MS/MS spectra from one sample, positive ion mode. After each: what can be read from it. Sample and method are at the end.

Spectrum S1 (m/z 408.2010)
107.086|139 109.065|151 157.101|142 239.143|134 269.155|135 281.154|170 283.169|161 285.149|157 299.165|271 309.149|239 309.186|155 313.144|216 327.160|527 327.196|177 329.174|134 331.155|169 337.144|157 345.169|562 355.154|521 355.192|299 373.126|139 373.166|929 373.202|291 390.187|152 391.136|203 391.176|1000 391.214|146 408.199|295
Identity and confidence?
Likely formula C21H26O7 ([M+NH4]+, ion C21H30NO7+). Eluted at 6.4 min.
Peaks:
- 107.086: C8H11+
- 109.065: C7H9O+
- 157.101: C12H13+
- 239.143: C17H19O+
- 269.155: C18H21O2+
- 281.154: C19H21O2+
- 285.149: C18H21O3+
- 299.165: C19H23O3+
- 309.149: C20H21O3+ (CH9NO4 lost)
- 313.144: C19H21O4+ (C2H9NO3 lost)
- 327.160: C20H23O4+ (CH7NO3 lost)
- 331.155: C19H23O5+ (C2H7NO2 lost)
- 337.144: C21H21O4+ (H9NO3 lost)
- 355.154: C21H23O5+ (2 H2O + NH3 lost)
- 373.166: C21H25O6+ (H2O + NH3 lost)
- 391.176: C21H27O7+ (NH3 lost)
- 408.199: precursor

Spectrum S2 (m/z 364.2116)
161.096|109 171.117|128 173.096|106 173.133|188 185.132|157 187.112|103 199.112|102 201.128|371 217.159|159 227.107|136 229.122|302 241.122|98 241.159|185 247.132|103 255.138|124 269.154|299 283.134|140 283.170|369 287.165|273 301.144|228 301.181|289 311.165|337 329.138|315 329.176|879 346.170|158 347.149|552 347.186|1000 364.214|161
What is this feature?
Likely formula C20H26O5 ([M+NH4]+, ion C20H30NO5+). Eluted at 6.7 min.
Peaks:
- 161.096: C11H13O+
- 171.117: C13H15+
- 173.096: C12H13O+
- 173.133: C13H17+
- 185.132: C14H17+
- 187.112: C13H15O+
- 199.112: C14H15O+
- 201.128: C14H17O+
- 217.159: C15H21O+
- 229.122: C15H17O2+
- 241.159: C17H21O+
- 255.138: C17H19O2+
- 269.154: C18H21O2+ (C2H9NO3 lost)
- 283.134: C18H19O3+ (C2H11NO2 lost)
- 283.170: C19H23O2+ (CH7NO3 lost)
- 287.165: C18H23O3+ (C2H7NO2 lost)
- 301.144: C18H21O4+ (C2H9NO lost)
- 301.181: C19H25O3+ (CH5NO2 lost)
- 311.165: C20H23O3+ (2 H2O + NH3 lost)
- 329.176: C20H25O4+ (H2O + NH3 lost)
- 347.186: C20H27O5+ (NH3 lost)
- 364.214: precursor

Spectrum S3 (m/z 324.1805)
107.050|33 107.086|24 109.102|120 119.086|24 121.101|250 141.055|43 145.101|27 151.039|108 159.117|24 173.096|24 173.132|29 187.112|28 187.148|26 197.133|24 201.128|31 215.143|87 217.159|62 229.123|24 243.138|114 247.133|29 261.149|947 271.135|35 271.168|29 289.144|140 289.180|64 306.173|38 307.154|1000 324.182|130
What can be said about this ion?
Likely formula C17H22O5 ([M+NH4]+, ion C17H26NO5+). Eluted at 6.8 min.
Peaks:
- 109.102: C8H13+
- 141.055: C7H9O3+
- 151.039: C8H7O3+
- 215.143: C15H19O+
- 217.159: C15H21O+
- 243.138: C16H19O2+ (CH7NO3 lost)
- 261.149: C16H21O3+ (CH5NO2 lost)
- 289.144: C17H21O4+ (H2O + NH3 lost)
- 307.154: C17H23O5+ (NH3 lost)
- 324.182: precursor

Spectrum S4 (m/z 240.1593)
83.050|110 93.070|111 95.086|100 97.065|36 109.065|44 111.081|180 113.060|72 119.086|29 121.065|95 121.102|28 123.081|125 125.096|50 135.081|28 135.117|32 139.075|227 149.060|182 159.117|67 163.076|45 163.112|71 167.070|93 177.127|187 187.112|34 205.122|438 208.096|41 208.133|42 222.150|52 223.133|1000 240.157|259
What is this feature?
Composition C13H22NO3+; not identified further. Eluted at 6.4 min.
Peaks:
- 83.050: C5H7O+
- 93.070: C7H9+
- 95.086: C7H11+
- 109.065: C7H9O+
- 111.081: C7H11O+
- 113.060: C6H9O2+
- 121.065: C8H9O+
- 125.096: C8H13O+
- 139.075: C8H11O2+
- 163.076: C10H11O2+ (C3H11NO lost)
- 163.112: C11H15O+ (C2H7NO2 lost)
- 167.070: C9H11O3+ (C4H11N lost)
- 177.127: C12H17O+ (CH5NO2 lost)
- 205.122: C13H17O2+ (H2O + NH3 lost)
- 222.150: C13H20NO2+ (H2O lost)
- 223.133: C13H19O3+ (NH3 lost)
- 240.157: precursor

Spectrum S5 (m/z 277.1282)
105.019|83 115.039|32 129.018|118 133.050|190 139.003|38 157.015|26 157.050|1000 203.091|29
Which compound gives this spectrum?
Level 2: Triethyl citrate | C12H20O7 | [M+H]+ | CCOC(=O)CC(O)(CC(=O)OCC)C(=O)OCC. Compound class: Carboxylic acids and derivatives. Eluted at 6.8 min.
Peaks:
- 105.019: C3H5O4+
- 115.039: C5H7O3+
- 129.018: C5H5O4+
- 133.050: C5H9O4+
- 157.050: C7H9O4+
- 203.091: C9H15O5+ (C3H6O2 lost)

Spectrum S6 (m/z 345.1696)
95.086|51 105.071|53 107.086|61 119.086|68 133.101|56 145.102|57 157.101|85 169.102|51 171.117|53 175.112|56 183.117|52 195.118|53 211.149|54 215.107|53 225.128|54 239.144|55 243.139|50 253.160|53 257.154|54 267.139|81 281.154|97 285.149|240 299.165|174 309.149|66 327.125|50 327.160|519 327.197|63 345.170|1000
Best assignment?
Composition C20H25O5+; not identified further. Eluted at 6.8 min.
Peaks:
- 95.086: C7H11+
- 105.071: C8H9+
- 107.086: C8H11+
- 119.086: C9H11+
- 157.101: C12H13+
- 169.102: C13H13+
- 171.117: C13H15+
- 175.112: C12H15O+
- 183.117: C14H15+
- 195.118: C15H15+
- 211.149: C16H19+
- 215.107: C14H15O2+
- 225.128: C16H17O+
- 239.144: C17H19O+
- 243.139: C16H19O2+
- 253.160: C18H21O+ (C2H4O4 lost)
- 257.154: C17H21O2+ (C3H4O3 lost)
- 267.139: C18H19O2+ (C2H6O3 lost)
- 281.154: C19H21O2+ (CH2O2 + H2O lost)
- 285.149: C18H21O3+ (C2H4O2 lost)
- 299.165: C19H23O3+ (CH2O2 lost)
- 309.149: C20H21O3+ (2 H2O lost)
- 327.160: C20H23O4+ (H2O lost)
- 345.170: precursor

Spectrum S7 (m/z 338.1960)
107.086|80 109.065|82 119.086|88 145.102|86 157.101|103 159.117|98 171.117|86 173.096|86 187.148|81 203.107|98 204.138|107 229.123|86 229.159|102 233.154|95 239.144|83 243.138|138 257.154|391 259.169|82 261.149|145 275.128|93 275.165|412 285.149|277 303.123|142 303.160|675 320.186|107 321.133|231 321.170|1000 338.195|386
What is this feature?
Likely formula C18H24O5 ([M+NH4]+, ion C18H28NO5+). Eluted at 6.8 min.
Peaks:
- 107.086: C8H11+
- 109.065: C7H9O+
- 119.086: C9H11+
- 157.101: C12H13+
- 171.117: C13H15+
- 173.096: C12H13O+
- 187.148: C14H19+
- 203.107: C13H15O2+
- 229.123: C15H17O2+
- 229.159: C16H21O+
- 233.154: C15H21O2+
- 239.144: C17H19O+ (CH9NO4 lost)
- 243.138: C16H19O2+ (C2H9NO3 lost)
- 257.154: C17H21O2+ (CH7NO3 lost)
- 261.149: C16H21O3+ (C2H7NO2 lost)
- 275.128: C16H19O4+ (C2H9NO lost)
- 275.165: C17H23O3+ (CH5NO2 lost)
- 285.149: C18H21O3+ (2 H2O + NH3 lost)
- 303.160: C18H23O4+ (H2O + NH3 lost)
- 320.186: C18H26NO4+ (H2O lost)
- 321.170: C18H25O5+ (NH3 lost)
- 338.195: precursor

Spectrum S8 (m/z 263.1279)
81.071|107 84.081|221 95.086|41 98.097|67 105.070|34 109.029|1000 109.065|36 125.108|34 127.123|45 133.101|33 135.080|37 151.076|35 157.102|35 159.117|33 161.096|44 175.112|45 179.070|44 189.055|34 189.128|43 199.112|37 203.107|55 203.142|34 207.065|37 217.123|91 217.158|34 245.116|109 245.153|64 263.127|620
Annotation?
Unassigned. Eluted at 6.6 min.

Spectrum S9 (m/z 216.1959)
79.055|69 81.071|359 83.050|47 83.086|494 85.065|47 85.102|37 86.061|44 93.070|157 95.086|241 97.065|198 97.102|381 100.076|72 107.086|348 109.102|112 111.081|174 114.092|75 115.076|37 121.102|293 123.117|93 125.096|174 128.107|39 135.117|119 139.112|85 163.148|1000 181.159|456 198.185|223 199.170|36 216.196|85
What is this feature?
Composition C12H26NO2+; not identified further. Eluted at 6.8 min.
Peaks:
- 79.055: C6H7+
- 81.071: C6H9+
- 83.050: C5H7O+
- 83.086: C6H11+
- 85.065: C5H9O+
- 86.061: C4H8NO+
- 93.070: C7H9+
- 95.086: C7H11+
- 97.065: C6H9O+
- 97.102: C7H13+
- 100.076: C5H10NO+
- 107.086: C8H11+
- 109.102: C8H13+
- 111.081: C7H11O+
- 114.092: C6H12NO+
- 123.117: C9H15+ (C3H11NO2 lost)
- 135.117: C10H15+ (C2H11NO2 lost)
- 139.112: C9H15O+ (C3H11NO lost)
- 163.148: C12H19+ (2 H2O + NH3 lost)
- 181.159: C12H21O+ (H2O + NH3 lost)
- 198.185: C12H24NO+ (H2O lost)
- 216.196: precursor

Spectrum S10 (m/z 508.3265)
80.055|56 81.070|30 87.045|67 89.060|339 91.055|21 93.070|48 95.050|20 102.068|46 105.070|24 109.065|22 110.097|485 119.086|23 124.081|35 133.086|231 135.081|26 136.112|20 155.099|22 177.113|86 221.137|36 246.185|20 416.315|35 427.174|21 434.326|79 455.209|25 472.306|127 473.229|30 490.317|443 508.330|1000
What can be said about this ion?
Composition C28H46NO7+; not identified further. Eluted at 6.3 min.
Peaks:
- 81.070: C6H9+
- 87.045: C4H7O2+
- 91.055: C7H7+
- 93.070: C7H9+
- 95.050: C6H7O+
- 105.070: C8H9+
- 109.065: C7H9O+
- 110.097: C7H12N+
- 119.086: C9H11+
- 135.081: C9H11O+
- 136.112: C9H14N+
- 246.185: C16H24NO+
- 472.306: C28H42NO5+ (2 H2O lost)
- 490.317: C28H44NO6+ (H2O lost)
- 508.330: precursor

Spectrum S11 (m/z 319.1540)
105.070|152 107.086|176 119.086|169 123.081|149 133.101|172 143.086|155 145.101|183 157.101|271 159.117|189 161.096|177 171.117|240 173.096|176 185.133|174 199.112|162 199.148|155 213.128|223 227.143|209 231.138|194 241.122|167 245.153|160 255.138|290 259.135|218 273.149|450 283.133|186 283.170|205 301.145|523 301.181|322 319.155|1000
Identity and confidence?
Composition C18H23O5+; not identified further. Possibly formed in the source. Eluted at 6.4 min.
Peaks:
- 105.070: C8H9+
- 107.086: C8H11+
- 119.086: C9H11+
- 143.086: C11H11+
- 157.101: C12H13+
- 161.096: C11H13O+
- 171.117: C13H15+
- 173.096: C12H13O+
- 185.133: C14H17+
- 199.112: C14H15O+
- 199.148: C15H19+
- 213.128: C15H17O+
- 227.143: C16H19O+ (C2H4O4 lost)
- 231.138: C15H19O2+ (C3H4O3 lost)
- 255.138: C17H19O2+ (CH2O2 + H2O lost)
- 259.135: C16H19O3+ (C2H4O2 lost)
- 273.149: C17H21O3+ (CH2O2 lost)
- 283.133: C18H19O3+ (2 H2O lost)
- 301.145: C18H21O4+ (H2O lost)
- 319.155: precursor

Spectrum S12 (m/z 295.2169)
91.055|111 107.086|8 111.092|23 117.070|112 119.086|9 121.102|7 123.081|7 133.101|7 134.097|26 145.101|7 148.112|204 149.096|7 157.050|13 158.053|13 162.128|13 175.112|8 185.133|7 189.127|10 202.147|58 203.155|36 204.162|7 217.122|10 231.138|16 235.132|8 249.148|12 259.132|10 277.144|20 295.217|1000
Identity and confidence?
Composition C20H27N2+; not identified further. Eluted at 6.7 min.
Peaks:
- 91.055: C7H7+
- 107.086: C8H11+
- 111.092: C6H11N2+
- 117.070: C9H9+
- 119.086: C9H11+
- 134.097: C9H12N+
- 148.112: C10H14N+
- 162.128: C11H16N+
- 202.147: C13H18N2+•
- 203.155: C13H19N2+ (C7H8 lost)
- 295.217: precursor

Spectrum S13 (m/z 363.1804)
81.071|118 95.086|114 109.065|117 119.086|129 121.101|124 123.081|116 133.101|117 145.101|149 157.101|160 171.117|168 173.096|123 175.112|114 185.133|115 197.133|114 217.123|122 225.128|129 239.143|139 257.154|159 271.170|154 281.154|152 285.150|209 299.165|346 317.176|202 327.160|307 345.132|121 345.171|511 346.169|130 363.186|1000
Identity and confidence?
Unknown. Eluted at 6.3 min.

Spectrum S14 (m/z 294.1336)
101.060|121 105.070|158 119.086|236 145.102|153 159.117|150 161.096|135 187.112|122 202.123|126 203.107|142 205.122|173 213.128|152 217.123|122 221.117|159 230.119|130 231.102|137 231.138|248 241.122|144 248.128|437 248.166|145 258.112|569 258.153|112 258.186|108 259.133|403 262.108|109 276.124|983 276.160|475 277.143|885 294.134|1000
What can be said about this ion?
Composition C15H20NO5+; not identified further. Eluted at 6.3 min.
Peaks:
- 101.060: C5H9O2+
- 105.070: C8H9+
- 119.086: C9H11+
- 161.096: C11H13O+
- 187.112: C13H15O+
- 202.123: C13H16NO+ (C2H4O4 lost)
- 203.107: C13H15O2+ (C2H5NO3 lost)
- 205.122: C13H17O2+ (C2H3NO3 lost)
- 217.123: C14H17O2+ (CH3NO3 lost)
- 221.117: C13H17O3+ (C2H3NO2 lost)
- 231.102: C14H15O3+ (CH5NO2 lost)
- 248.128: C14H18NO3+ (CH2O2 lost)
- 262.108: C14H16NO4+ (CH4O lost)
- 276.124: C15H18NO4+ (H2O lost)
- 294.134: precursor

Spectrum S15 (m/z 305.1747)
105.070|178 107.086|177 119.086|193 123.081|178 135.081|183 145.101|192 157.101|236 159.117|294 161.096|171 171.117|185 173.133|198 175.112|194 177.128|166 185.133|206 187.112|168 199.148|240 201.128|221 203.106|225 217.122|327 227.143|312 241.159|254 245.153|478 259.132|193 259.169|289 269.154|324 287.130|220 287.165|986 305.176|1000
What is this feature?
Composition C18H25O4+; not identified further. Eluted at 6.6 min.
Peaks:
- 105.070: C8H9+
- 107.086: C8H11+
- 119.086: C9H11+
- 135.081: C9H11O+
- 157.101: C12H13+
- 161.096: C11H13O+
- 171.117: C13H15+
- 173.133: C13H17+
- 175.112: C12H15O+
- 177.128: C12H17O+
- 185.133: C14H17+
- 187.112: C13H15O+
- 199.148: C15H19+
- 201.128: C14H17O+
- 203.106: C13H15O2+
- 217.122: C14H17O2+ (C4H8O2 lost)
- 227.143: C16H19O+ (C2H6O3 lost)
- 241.159: C17H21O+ (CH2O2 + H2O lost)
- 259.169: C17H23O2+ (CH2O2 lost)
- 269.154: C18H21O2+ (2 H2O lost)
- 287.165: C18H23O3+ (H2O lost)
- 305.176: precursor

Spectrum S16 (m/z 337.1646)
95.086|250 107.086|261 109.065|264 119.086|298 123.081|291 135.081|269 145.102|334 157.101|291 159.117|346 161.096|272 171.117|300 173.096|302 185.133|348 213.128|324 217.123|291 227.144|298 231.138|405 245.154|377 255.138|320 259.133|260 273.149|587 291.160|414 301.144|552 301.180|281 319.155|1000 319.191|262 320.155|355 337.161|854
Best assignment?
No confident match or formula. Eluted at 6.3 min.

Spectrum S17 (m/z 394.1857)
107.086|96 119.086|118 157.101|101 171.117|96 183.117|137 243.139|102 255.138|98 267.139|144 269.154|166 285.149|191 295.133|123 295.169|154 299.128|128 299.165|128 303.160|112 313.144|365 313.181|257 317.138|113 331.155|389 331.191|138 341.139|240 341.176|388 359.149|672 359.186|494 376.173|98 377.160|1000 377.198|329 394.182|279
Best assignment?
Likely formula C20H24O7 ([M+NH4]+, ion C20H28NO7+). Eluted at 6.5 min.
Peaks:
- 107.086: C8H11+
- 119.086: C9H11+
- 157.101: C12H13+
- 171.117: C13H15+
- 183.117: C14H15+
- 243.139: C16H19O2+
- 255.138: C17H19O2+
- 267.139: C18H19O2+
- 269.154: C18H21O2+
- 285.149: C18H21O3+
- 295.133: C19H19O3+ (CH9NO4 lost)
- 299.128: C18H19O4+ (C2H9NO3 lost)
- 299.165: C19H23O3+ (CH5NO4 lost)
- 303.160: C18H23O4+ (C2H5NO3 lost)
- 313.144: C19H21O4+ (CH7NO3 lost)
- 317.138: C18H21O5+ (C2H7NO2 lost)
- 331.155: C19H23O5+ (CH5NO2 lost)
- 341.139: C20H21O5+ (2 H2O + NH3 lost)
- 377.160: C20H25O7+ (NH3 lost)

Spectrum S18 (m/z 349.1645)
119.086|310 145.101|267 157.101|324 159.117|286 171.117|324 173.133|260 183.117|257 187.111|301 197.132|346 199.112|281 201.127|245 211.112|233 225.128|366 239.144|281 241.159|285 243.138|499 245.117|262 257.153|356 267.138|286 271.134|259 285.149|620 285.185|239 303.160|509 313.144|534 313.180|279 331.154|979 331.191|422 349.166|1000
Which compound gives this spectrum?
Composition C19H25O6+; not identified further. Eluted at 6.4 min.
Peaks:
- 119.086: C9H11+
- 157.101: C12H13+
- 171.117: C13H15+
- 173.133: C13H17+
- 183.117: C14H15+
- 197.132: C15H17+
- 199.112: C14H15O+
- 201.127: C14H17O+
- 211.112: C15H15O+
- 225.128: C16H17O+
- 239.144: C17H19O+
- 241.159: C17H21O+
- 243.138: C16H19O2+
- 267.138: C18H19O2+ (CH6O4 lost)
- 271.134: C17H19O3+ (C2H6O3 lost)
- 285.149: C18H21O3+ (CH2O2 + H2O lost)
- 303.160: C18H23O4+ (CH2O2 lost)
- 313.144: C19H21O4+ (2 H2O lost)
- 331.154: C19H23O5+ (H2O lost)
- 349.166: precursor

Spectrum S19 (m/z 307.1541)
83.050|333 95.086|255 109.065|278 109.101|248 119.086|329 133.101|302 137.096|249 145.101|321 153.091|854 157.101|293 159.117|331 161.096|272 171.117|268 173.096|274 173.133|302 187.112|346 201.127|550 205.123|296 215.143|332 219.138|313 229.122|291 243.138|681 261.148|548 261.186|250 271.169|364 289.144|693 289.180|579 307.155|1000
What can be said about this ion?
Likely formula C17H22O5 ([M+H]+, ion C17H23O5+). Eluted at 6.5 min.
Peaks:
- 83.050: C5H7O+
- 95.086: C7H11+
- 109.065: C7H9O+
- 109.101: C8H13+
- 119.086: C9H11+
- 137.096: C9H13O+
- 153.091: C9H13O2+
- 157.101: C12H13+
- 161.096: C11H13O+
- 171.117: C13H15+
- 173.096: C12H13O+
- 173.133: C13H17+
- 187.112: C13H15O+
- 201.127: C14H17O+
- 205.123: C13H17O2+
- 215.143: C15H19O+ (C2H4O4 lost)
- 219.138: C14H19O2+ (C3H4O3 lost)
- 229.122: C15H17O2+ (C2H6O3 lost)
- 243.138: C16H19O2+ (CH2O2 + H2O lost)
- 261.148: C16H21O3+ (CH2O2 lost)
- 289.144: C17H21O4+ (H2O lost)
- 307.155: precursor

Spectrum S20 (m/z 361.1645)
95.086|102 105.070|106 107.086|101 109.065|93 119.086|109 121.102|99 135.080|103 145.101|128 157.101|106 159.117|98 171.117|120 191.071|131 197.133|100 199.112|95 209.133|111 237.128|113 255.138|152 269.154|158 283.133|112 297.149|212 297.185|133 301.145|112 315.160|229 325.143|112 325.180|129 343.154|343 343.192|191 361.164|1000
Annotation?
Composition C20H25O6+; not identified further. Eluted at 6.5 min.
Peaks:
- 95.086: C7H11+
- 105.070: C8H9+
- 107.086: C8H11+
- 109.065: C7H9O+
- 119.086: C9H11+
- 135.080: C9H11O+
- 157.101: C12H13+
- 171.117: C13H15+
- 191.071: C11H11O3+
- 197.133: C15H17+
- 199.112: C14H15O+
- 209.133: C16H17+
- 237.128: C17H17O+
- 255.138: C17H19O2+
- 269.154: C18H21O2+ (C2H4O4 lost)
- 283.133: C18H19O3+ (C2H6O3 lost)
- 297.149: C19H21O3+ (CH2O2 + H2O lost)
- 301.145: C18H21O4+ (C2H4O2 lost)
- 315.160: C19H23O4+ (CH2O2 lost)
- 325.143: C20H21O4+ (2 H2O lost)
- 343.154: C20H23O5+ (H2O lost)
- 361.164: precursor

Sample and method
Source given for the study: environmental samples
MS platform: Q Exactive
Material: seawater dissolved organic matter
Extract: solid-phase extraction, PPL cartridge
Setting: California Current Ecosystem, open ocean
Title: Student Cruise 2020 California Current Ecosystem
Tags: DOM, Ocean, CCE
Repository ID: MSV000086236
